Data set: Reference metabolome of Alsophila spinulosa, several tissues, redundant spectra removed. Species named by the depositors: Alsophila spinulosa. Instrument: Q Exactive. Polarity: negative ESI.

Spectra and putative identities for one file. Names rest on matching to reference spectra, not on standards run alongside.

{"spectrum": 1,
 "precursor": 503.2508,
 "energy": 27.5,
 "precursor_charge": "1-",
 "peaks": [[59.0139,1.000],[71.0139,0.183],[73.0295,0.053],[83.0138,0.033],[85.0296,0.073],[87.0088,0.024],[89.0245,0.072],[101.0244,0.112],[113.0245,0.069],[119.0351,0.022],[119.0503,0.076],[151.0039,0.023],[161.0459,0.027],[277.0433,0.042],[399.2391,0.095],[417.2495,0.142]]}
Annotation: Ion C24H39O11-, likely [M-H]- of C24H40O11; structure open. Likely class: Prenol lipids.
Assigned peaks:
- 417.2495: C21H37O8-
- 399.2391: C21H35O7-
- 119.0503: C8H7O-
- 113.0245: C5H5O3-
- 101.0244: C4H5O3-
- 89.0245: C3H5O3-
- 85.0296: C4H5O2-
- 73.0295: C3H5O2-
- 71.0139: C3H3O2-
- 59.0139: C2H3O2-

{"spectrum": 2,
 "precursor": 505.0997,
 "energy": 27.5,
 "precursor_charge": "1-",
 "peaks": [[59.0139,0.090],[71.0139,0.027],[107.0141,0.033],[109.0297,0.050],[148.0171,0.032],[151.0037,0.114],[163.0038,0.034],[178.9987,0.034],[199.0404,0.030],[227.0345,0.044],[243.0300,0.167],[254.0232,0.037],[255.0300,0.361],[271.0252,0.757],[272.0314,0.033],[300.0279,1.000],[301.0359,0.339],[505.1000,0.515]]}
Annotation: Quercetin-3-O-glucosyl-6''-acetate, C23H22O13, [M-H]-, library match (level 2). SMILES CC(=O)OCC1OC(Oc2c(-c3ccc(O)c(O)c3)oc3cc(O)cc(O)c3c2=O)C(O)C(O)C1O No standard was run, so an isomer is possible. Class: Phenylpropanoids and polyketides > Flavonoids.
Assigned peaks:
- 505.1000: C23H21O13- precursor
- 301.0359: C15H9O7-
- 300.0279: C15H8O7-•
- 243.0300: C13H7O5-
- 227.0345: C13H7O4-

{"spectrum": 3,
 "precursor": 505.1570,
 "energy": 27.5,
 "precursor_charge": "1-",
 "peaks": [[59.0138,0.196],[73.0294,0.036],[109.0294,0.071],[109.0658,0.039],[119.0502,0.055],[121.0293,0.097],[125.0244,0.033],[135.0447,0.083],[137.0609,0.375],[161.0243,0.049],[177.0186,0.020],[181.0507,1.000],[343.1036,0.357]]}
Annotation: Ion C21H29O14-, likely [M-H]- of C21H30O14; structure open. Likely class: Organooxygen compounds.
Assigned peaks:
- 343.1036: C15H19O9-
- 181.0507: C9H9O4-
- 161.0243: C9H5O3-
- 137.0609: C8H9O2-
- 135.0447: C8H7O2-
- 121.0293: C7H5O2-
- 119.0502: C8H7O-
- 109.0294: C6H5O2-
- 59.0138: C2H3O2-

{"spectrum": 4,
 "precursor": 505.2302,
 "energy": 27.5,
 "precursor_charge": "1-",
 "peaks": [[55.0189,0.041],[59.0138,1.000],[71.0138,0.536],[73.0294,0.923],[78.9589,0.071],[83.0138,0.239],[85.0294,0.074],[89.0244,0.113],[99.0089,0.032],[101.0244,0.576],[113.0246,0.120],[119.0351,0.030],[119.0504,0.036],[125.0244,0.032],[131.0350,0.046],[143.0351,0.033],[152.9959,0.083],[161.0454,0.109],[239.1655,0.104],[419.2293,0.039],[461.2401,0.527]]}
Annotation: Ion C23H37O12-, likely [M-H]- of C23H38O12; structure open.
Assigned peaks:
- 461.2401: C22H37O10-
- 239.1655: C14H23O3-
- 161.0454: C6H9O5-
- 131.0350: C5H7O4-
- 113.0246: C5H5O3-
- 101.0244: C4H5O3-
- 89.0244: C3H5O3-
- 85.0294: C4H5O2-
- 83.0138: C4H3O2-
- 73.0294: C3H5O2-
- 71.0138: C3H3O2-
- 59.0138: C2H3O2-
- 55.0189: C3H3O-

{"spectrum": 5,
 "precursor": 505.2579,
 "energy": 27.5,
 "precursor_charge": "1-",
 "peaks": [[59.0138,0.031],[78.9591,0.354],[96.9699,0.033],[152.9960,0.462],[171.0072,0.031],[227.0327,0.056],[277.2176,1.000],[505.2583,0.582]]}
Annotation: [M-H]- of LPG 18:3, C24H43O9P (rule-based lipid annotation).
Assigned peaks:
- 505.2583: C24H42O9P- precursor
- 277.2176: C18H29O2-
- 227.0327: C6H12O7P-
- 152.9960: C3H6O5P-
- 78.9591: O3P-

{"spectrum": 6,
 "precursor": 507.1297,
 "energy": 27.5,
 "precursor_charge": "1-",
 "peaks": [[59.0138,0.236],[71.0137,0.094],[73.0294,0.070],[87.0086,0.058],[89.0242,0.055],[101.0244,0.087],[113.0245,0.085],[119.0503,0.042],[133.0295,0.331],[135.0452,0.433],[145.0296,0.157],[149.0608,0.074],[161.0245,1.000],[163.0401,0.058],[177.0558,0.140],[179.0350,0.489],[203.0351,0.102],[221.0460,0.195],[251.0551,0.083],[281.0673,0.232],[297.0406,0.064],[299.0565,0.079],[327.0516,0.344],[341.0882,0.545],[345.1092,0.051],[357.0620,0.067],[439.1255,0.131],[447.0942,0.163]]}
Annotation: Formula only (level 4): C27H24O10, [M-H]-.
Assigned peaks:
- 357.0620: C18H13O8-
- 341.0882: C15H17O9-
- 327.0516: C17H11O7-
- 299.0565: C16H11O6-
- 297.0406: C16H9O6-
- 281.0673: C13H13O7-
- 221.0460: C11H9O5-
- 203.0351: C11H7O4-
- 179.0350: C9H7O4-
- 177.0558: C10H9O3-
- 163.0401: C9H7O3-
- 161.0245: C9H5O3-
- 149.0608: C9H9O2-
- 145.0296: C9H5O2-
- 135.0452: C8H7O2-
- 133.0295: C8H5O2-
- 119.0503: C8H7O-
- 113.0245: C5H5O3-
- 101.0244: C4H5O3-
- 89.0242: C3H5O3-
- 87.0086: C3H3O3-
- 73.0294: C3H5O2-
- 71.0137: C3H3O2-
- 59.0138: C2H3O2-

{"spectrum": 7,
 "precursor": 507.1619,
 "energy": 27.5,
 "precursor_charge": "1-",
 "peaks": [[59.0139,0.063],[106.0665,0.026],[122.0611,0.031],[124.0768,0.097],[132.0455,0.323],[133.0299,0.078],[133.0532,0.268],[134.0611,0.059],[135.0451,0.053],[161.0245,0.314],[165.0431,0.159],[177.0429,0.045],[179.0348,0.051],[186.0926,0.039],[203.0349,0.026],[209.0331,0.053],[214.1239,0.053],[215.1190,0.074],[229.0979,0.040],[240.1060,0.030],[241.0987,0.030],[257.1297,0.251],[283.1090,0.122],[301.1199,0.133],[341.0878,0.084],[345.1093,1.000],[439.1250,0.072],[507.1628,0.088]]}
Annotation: Ion C23H27N2O11-, likely [M-H]- of C23H28N2O11; structure open.
Assigned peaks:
- 507.1628: C23H27N2O11- precursor
- 439.1250: C20H23O11-
- 345.1093: C17H17N2O6-
- 341.0878: C15H17O9-
- 301.1199: C16H17N2O4-
- 283.1090: C16H15N2O3-
- 257.1297: C15H17N2O2-
- 229.0979: C13H13N2O2-
- 215.1190: C13H15N2O-
- 214.1239: C14H16NO-
- 179.0348: C9H7O4-
- 165.0431: C8H7NO3-•
- 161.0245: C9H5O3-
- 135.0451: C8H7O2-
- 134.0611: C8H8NO-
- 133.0532: C8H7NO-•
- 133.0299: C8H5O2-
- 132.0455: C8H6NO-
- 124.0768: C7H10NO-
- 59.0139: C2H3O2-

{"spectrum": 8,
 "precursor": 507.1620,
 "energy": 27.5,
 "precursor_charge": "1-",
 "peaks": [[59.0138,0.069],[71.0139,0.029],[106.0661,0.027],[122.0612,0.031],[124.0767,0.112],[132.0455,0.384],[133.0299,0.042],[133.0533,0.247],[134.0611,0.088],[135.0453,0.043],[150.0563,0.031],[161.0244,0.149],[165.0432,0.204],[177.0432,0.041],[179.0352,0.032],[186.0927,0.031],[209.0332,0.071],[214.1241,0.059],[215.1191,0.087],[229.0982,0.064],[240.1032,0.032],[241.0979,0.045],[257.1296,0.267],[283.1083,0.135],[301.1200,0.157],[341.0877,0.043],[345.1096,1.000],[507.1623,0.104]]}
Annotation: Ion C23H27N2O11-, likely [M-H]- of C23H28N2O11; structure open.
Assigned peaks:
- 507.1623: C23H27N2O11- precursor
- 345.1096: C17H17N2O6-
- 341.0877: C15H17O9-
- 301.1200: C16H17N2O4-
- 283.1083: C16H15N2O3-
- 257.1296: C15H17N2O2-
- 241.0979: C14H13N2O2-
- 229.0982: C13H13N2O2-
- 215.1191: C13H15N2O-
- 214.1241: C14H16NO-
- 165.0432: C8H7NO3-•
- 161.0244: C9H5O3-
- 135.0453: C8H7O2-
- 134.0611: C8H8NO-
- 133.0533: C8H7NO-•
- 133.0299: C8H5O2-
- 132.0455: C8H6NO-
- 124.0767: C7H10NO-
- 59.0138: C2H3O2-

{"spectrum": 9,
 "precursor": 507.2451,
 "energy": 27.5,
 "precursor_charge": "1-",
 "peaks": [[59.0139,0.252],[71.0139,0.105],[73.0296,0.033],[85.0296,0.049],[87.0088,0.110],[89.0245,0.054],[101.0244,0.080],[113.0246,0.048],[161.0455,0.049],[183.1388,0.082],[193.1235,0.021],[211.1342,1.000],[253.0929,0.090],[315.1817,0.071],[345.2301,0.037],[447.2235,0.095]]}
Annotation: Composition C23H39O12-; not identified further.
Assigned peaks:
- 447.2235: C21H35O10-
- 315.1817: C16H27O6-
- 253.0929: C9H17O8-
- 211.1342: C12H19O3-
- 183.1388: C11H19O2-
- 161.0455: C6H9O5-
- 113.0246: C5H5O3-
- 101.0244: C4H5O3-
- 89.0245: C3H5O3-
- 87.0088: C3H3O3-
- 85.0296: C4H5O2-
- 71.0139: C3H3O2-
- 59.0139: C2H3O2-

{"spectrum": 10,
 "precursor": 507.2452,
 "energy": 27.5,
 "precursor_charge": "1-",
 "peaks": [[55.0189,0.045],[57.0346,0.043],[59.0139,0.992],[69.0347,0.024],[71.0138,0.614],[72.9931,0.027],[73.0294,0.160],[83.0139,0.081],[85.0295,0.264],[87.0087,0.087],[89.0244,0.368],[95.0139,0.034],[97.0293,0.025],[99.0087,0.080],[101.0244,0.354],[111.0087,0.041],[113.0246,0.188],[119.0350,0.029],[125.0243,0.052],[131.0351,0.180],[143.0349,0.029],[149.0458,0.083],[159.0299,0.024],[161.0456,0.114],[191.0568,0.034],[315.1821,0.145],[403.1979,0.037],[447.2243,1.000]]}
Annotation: Ion C23H39O12-, likely [M+CH3COO]- of C21H36O10; structure open. Likely class: Prenol lipids.
Assigned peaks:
- 447.2243: C21H35O10-
- 315.1821: C16H27O6-
- 161.0456: C6H9O5-
- 149.0458: C5H9O5-
- 131.0351: C5H7O4-
- 125.0243: C6H5O3-
- 113.0246: C5H5O3-
- 111.0087: C5H3O3-
- 101.0244: C4H5O3-
- 99.0087: C4H3O3-
- 89.0244: C3H5O3-
- 87.0087: C3H3O3-
- 85.0295: C4H5O2-
- 83.0139: C4H3O2-
- 73.0294: C3H5O2-
- 71.0138: C3H3O2-
- 59.0139: C2H3O2-
- 57.0346: C3H5O-
- 55.0189: C3H3O-

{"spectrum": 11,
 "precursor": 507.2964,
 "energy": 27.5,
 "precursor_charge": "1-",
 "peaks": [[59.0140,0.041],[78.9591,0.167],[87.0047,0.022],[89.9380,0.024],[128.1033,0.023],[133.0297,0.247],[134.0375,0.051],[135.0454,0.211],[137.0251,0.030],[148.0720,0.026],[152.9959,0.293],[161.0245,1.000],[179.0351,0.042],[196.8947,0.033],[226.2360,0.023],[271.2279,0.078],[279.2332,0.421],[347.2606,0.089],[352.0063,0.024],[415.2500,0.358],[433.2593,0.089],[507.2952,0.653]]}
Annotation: Ion C28H43O8-, likely [M-H]- of C28H44O8; structure open.
Assigned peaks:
- 507.2952: C28H43O8- precursor
- 433.2593: C25H37O6-
- 415.2500: C25H35O5-
- 347.2606: C22H35O3-
- 279.2332: C18H31O2-
- 271.2279: C16H31O3-
- 179.0351: C9H7O4-
- 161.0245: C9H5O3-
- 135.0454: C8H7O2-
- 133.0297: C8H5O2-
- 59.0140: C2H3O2-
Possible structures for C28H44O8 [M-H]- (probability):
- O=C(C=Cc1ccc(O)c(O)c1)OCCCCCCCCCCCCCCCC(=O)OCC(O)CO (in silico) 0.19
- none of these 0.81

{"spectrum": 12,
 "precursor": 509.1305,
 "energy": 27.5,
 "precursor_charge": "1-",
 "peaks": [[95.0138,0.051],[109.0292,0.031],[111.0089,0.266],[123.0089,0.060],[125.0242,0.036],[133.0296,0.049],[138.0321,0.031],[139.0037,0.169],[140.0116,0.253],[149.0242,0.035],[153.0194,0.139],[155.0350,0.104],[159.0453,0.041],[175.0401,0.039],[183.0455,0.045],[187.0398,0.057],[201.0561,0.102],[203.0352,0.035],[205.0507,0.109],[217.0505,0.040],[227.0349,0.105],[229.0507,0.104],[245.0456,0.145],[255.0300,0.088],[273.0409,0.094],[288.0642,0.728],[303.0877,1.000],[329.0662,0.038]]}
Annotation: Ion C23H25O13-, likely [M-H]- of C23H26O13; structure open.
Assigned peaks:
- 303.0877: C16H15O6-
- 288.0642: C15H12O6-•
- 273.0409: C14H9O6-
- 245.0456: C13H9O5-
- 229.0507: C13H9O4-
- 227.0349: C13H7O4-
- 217.0505: C12H9O4-
- 205.0507: C11H9O4-
- 201.0561: C12H9O3-
- 187.0398: C11H7O3-
- 183.0455: C12H7O2-
- 159.0453: C10H7O2-
- 155.0350: C7H7O4-
- 153.0194: C7H5O4-
- 140.0116: C6H4O4-•
- 133.0296: C8H5O2-
- 111.0089: C5H3O3-
- 95.0138: C5H3O2-

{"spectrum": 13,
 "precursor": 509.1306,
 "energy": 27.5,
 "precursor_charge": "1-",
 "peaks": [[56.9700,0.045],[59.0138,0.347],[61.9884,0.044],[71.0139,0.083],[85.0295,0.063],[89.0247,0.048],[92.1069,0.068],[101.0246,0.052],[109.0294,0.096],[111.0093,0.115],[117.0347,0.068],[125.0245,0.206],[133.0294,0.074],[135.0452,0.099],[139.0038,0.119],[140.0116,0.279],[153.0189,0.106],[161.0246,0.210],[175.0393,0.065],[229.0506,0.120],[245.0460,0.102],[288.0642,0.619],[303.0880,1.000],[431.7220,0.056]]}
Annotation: Ion C23H25O13-, likely [M-H]- of C23H26O13; structure open.
Assigned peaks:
- 303.0880: C16H15O6-
- 288.0642: C15H12O6-•
- 245.0460: C13H9O5-
- 229.0506: C13H9O4-
- 175.0393: C10H7O3-
- 161.0246: C9H5O3-
- 153.0189: C7H5O4-
- 140.0116: C6H4O4-•
- 135.0452: C8H7O2-
- 133.0294: C8H5O2-
- 125.0245: C6H5O3-
- 117.0347: C8H5O-
- 111.0093: C5H3O3-
- 109.0294: C6H5O2-
- 101.0246: C4H5O3-
- 89.0247: C3H5O3-
- 85.0295: C4H5O2-
- 71.0139: C3H3O2-
- 59.0138: C2H3O2-

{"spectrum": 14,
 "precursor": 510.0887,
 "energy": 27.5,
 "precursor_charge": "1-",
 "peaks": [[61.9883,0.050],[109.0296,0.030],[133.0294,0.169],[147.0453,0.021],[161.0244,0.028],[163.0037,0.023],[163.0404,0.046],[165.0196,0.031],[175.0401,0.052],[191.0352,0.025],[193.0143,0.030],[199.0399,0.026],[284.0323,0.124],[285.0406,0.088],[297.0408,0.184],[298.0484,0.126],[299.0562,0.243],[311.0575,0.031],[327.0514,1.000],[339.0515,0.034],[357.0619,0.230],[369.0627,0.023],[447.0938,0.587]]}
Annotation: Best ion formula, uncertain: C21H20NO14-.
Assigned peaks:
- 357.0619: C18H13O8-
- 327.0514: C17H11O7-
- 299.0562: C16H11O6-
- 298.0484: C16H10O6-•
- 297.0408: C16H9O6-
- 285.0406: C15H9O6-
- 284.0323: C15H8O6-•
- 175.0401: C10H7O3-
- 163.0404: C9H7O3-
- 133.0294: C8H5O2-

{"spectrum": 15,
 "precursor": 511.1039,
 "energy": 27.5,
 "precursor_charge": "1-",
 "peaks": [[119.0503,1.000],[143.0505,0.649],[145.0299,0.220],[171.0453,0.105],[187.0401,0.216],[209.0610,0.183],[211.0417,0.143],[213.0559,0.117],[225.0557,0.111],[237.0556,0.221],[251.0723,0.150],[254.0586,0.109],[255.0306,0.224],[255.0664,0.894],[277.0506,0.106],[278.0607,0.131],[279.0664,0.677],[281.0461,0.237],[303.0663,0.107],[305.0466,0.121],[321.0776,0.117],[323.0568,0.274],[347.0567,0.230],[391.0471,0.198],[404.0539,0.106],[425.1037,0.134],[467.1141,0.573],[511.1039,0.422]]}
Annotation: Ion C29H19O9-, likely [M-H]- of C29H20O9; structure open.
Assigned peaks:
- 511.1039: C29H19O9- precursor
- 467.1141: C28H19O7-
- 425.1037: C26H17O6-
- 404.0539: C22H12O8-•
- 391.0471: C21H11O8-
- 347.0567: C20H11O6-
- 323.0568: C18H11O6-
- 321.0776: C19H13O5-
- 303.0663: C19H11O4-
- 281.0461: C16H9O5-
- 279.0664: C17H11O4-
- 277.0506: C17H9O4-
- 255.0664: C15H11O4-
- 254.0586: C15H10O4-•
- 251.0723: C16H11O3-
- 237.0556: C15H9O3-
- 225.0557: C14H9O3-
- 213.0559: C13H9O3-
- 209.0610: C14H9O2-
- 187.0401: C11H7O3-
- 171.0453: C11H7O2-
- 145.0299: C9H5O2-
- 143.0505: C10H7O-
- 119.0503: C8H7O-

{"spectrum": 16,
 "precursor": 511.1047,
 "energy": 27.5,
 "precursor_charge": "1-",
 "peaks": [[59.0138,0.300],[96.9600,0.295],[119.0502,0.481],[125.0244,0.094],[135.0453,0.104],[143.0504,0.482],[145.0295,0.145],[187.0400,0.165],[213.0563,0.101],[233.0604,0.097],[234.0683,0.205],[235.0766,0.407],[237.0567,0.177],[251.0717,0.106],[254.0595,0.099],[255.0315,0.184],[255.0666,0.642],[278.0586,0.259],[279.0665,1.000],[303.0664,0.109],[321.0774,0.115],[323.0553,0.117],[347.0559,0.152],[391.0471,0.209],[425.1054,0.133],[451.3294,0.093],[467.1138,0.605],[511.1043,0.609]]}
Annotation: Ion C29H19O9-, likely [M-H]- of C29H20O9; structure open.
Assigned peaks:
- 511.1043: C29H19O9- precursor
- 467.1138: C28H19O7-
- 391.0471: C21H11O8-
- 347.0559: C20H11O6-
- 323.0553: C18H11O6-
- 321.0774: C19H13O5-
- 303.0664: C19H11O4-
- 279.0665: C17H11O4-
- 278.0586: C17H10O4-•
- 255.0666: C15H11O4-
- 251.0717: C16H11O3-
- 237.0567: C15H9O3-
- 235.0766: C16H11O2-
- 234.0683: C16H10O2-•
- 233.0604: C16H9O2-
- 213.0563: C13H9O3-
- 187.0400: C11H7O3-
- 145.0295: C9H5O2-
- 143.0504: C10H7O-
- 135.0453: C8H7O2-
- 125.0244: C6H5O3-
- 119.0502: C8H7O-
- 59.0138: C2H3O2-

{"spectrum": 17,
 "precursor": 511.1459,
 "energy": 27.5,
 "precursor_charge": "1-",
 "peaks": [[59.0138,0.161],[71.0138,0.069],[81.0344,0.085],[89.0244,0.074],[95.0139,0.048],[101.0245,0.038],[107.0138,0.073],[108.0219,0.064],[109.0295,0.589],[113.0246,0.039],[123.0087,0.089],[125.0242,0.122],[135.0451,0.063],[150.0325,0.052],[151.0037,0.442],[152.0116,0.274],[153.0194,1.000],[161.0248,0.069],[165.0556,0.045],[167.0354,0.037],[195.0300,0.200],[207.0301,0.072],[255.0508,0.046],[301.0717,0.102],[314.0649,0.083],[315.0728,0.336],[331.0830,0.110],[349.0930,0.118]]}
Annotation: Ion C23H27O13-, likely [M-H]- of C23H28O13; structure open.
Assigned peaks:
- 349.0930: C17H17O8-
- 331.0830: C17H15O7-
- 315.0728: C13H15O9-
- 301.0717: C16H13O6-
- 255.0508: C11H11O7-
- 207.0301: C10H7O5-
- 195.0300: C9H7O5-
- 165.0556: C9H9O3-
- 161.0248: C9H5O3-
- 153.0194: C7H5O4-
- 152.0116: C7H4O4-•
- 135.0451: C8H7O2-
- 125.0242: C6H5O3-
- 109.0295: C6H5O2-
- 95.0139: C5H3O2-
- 89.0244: C3H5O3-
- 81.0344: C5H5O-
- 71.0138: C3H3O2-
- 59.0138: C2H3O2-

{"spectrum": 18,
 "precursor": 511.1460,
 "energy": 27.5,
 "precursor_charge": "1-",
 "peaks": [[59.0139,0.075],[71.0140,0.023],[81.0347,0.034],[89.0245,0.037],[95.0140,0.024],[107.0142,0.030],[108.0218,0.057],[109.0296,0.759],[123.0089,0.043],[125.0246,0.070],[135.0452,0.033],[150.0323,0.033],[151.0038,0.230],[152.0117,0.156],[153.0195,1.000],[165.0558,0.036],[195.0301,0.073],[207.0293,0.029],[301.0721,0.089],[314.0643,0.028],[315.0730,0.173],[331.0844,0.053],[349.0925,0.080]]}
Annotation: Ion C23H27O13-, likely [M-H]- of C23H28O13; structure open.
Assigned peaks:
- 349.0925: C17H17O8-
- 315.0730: C13H15O9-
- 301.0721: C16H13O6-
- 195.0301: C9H7O5-
- 153.0195: C7H5O4-
- 152.0117: C7H4O4-•
- 125.0246: C6H5O3-
- 109.0296: C6H5O2-
- 59.0139: C2H3O2-

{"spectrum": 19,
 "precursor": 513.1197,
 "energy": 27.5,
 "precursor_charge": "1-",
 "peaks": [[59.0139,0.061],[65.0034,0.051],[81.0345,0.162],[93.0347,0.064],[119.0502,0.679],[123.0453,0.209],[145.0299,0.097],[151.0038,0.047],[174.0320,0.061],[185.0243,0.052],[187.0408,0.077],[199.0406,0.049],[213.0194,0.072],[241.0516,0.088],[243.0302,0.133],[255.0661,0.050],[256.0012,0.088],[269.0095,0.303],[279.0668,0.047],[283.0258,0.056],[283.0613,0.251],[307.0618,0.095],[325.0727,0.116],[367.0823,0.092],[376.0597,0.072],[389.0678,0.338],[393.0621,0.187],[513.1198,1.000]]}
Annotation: Ion C29H21O9-, likely [M-H]- of C29H22O9; structure open.
Assigned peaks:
- 513.1198: C29H21O9- precursor
- 393.0621: C21H13O8-
- 389.0678: C22H13O7-
- 376.0597: C21H12O7-•
- 367.0823: C20H15O7-
- 325.0727: C18H13O6-
- 307.0618: C18H11O5-
- 283.0613: C16H11O5-
- 279.0668: C17H11O4-
- 255.0661: C15H11O4-
- 243.0302: C13H7O5-
- 241.0516: C14H9O4-
- 199.0406: C12H7O3-
- 187.0408: C11H7O3-
- 145.0299: C9H5O2-
- 123.0453: C7H7O2-
- 119.0502: C8H7O-
- 93.0347: C6H5O-
- 81.0345: C5H5O-
- 65.0034: C4HO-
- 59.0139: C2H3O2-
Possible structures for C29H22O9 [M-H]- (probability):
- O=C1CC(c2ccc(O)cc2)Oc2cc(O)c3c(c21)OC(c1ccc(O)c(O)c1)C3c1cc(O)cc(O)c1 (in silico) 0.07
- O=C1CC(c2ccc(O)cc2)Oc2cc3c(c(O)c21)C(c1cc(O)cc(O)c1)C(c1ccc(O)c(O)c1)O3 (in silico) 0.03
- none of these 0.90

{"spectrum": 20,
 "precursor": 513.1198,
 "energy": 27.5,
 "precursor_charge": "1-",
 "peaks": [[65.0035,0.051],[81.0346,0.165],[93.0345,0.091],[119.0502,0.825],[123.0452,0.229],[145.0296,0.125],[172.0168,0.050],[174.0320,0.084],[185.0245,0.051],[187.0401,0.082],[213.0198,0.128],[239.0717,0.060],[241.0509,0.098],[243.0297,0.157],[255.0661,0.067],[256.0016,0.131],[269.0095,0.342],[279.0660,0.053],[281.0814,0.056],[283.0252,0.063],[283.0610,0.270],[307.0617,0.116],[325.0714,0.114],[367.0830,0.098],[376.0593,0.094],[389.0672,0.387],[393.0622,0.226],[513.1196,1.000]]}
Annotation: Ion C29H21O9-, likely [M-H]- of C29H22O9; structure open.
Assigned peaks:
- 513.1196: C29H21O9- precursor
- 393.0622: C21H13O8-
- 389.0672: C22H13O7-
- 376.0593: C21H12O7-•
- 367.0830: C20H15O7-
- 325.0714: C18H13O6-
- 307.0617: C18H11O5-
- 283.0610: C16H11O5-
- 281.0814: C17H13O4-
- 279.0660: C17H11O4-
- 255.0661: C15H11O4-
- 243.0297: C13H7O5-
- 241.0509: C14H9O4-
- 239.0717: C15H11O3-
- 187.0401: C11H7O3-
- 174.0320: C10H6O3-•
- 145.0296: C9H5O2-
- 123.0452: C7H7O2-
- 119.0502: C8H7O-
- 93.0345: C6H5O-
- 81.0346: C5H5O-
- 65.0035: C4HO-
Possible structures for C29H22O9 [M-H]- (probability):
- O=C1CC(c2ccc(O)cc2)Oc2cc(O)c3c(c21)OC(c1ccc(O)c(O)c1)C3c1cc(O)cc(O)c1 (in silico) 0.07
- O=C1CC(c2ccc(O)cc2)Oc2cc3c(c(O)c21)C(c1cc(O)cc(O)c1)C(c1ccc(O)c(O)c1)O3 (in silico) 0.03
- none of these 0.90

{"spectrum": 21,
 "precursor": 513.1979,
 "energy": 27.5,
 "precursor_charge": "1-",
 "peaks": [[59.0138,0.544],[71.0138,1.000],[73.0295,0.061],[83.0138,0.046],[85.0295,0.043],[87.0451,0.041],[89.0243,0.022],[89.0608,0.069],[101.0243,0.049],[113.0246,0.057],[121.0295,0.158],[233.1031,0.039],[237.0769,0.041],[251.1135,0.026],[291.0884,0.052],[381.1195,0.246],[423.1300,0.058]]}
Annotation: Ion C24H33O12-, likely [M-H]- of C24H34O12; structure open.
Assigned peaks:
- 423.1300: C20H23O10-
- 381.1195: C18H21O9-
- 291.0884: C15H15O6-
- 237.0769: C12H13O5-
- 121.0295: C7H5O2-
- 113.0246: C5H5O3-
- 101.0243: C4H5O3-
- 89.0608: C4H9O2-
- 87.0451: C4H7O2-
- 85.0295: C4H5O2-
- 83.0138: C4H3O2-
- 73.0295: C3H5O2-
- 71.0138: C3H3O2-
- 59.0138: C2H3O2-

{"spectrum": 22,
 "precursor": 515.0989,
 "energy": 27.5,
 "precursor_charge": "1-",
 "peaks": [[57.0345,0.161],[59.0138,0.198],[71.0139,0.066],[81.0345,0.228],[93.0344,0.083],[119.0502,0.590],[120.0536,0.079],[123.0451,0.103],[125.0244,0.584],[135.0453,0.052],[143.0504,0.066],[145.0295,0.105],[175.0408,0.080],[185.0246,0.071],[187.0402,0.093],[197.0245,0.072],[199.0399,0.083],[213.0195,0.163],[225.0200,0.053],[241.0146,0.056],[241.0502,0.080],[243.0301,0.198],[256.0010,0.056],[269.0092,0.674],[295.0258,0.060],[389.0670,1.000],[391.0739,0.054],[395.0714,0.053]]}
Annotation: Composition C28H19O10-; not identified further.
Assigned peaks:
- 389.0670: C22H13O7-
- 243.0301: C13H7O5-
- 241.0502: C14H9O4-
- 199.0399: C12H7O3-
- 187.0402: C11H7O3-
- 175.0408: C10H7O3-
- 145.0295: C9H5O2-
- 143.0504: C10H7O-
- 135.0453: C8H7O2-
- 125.0244: C6H5O3-
- 123.0451: C7H7O2-
- 119.0502: C8H7O-
- 93.0344: C6H5O-
- 81.0345: C5H5O-
- 71.0139: C3H3O2-
- 59.0138: C2H3O2-
- 57.0345: C3H5O-
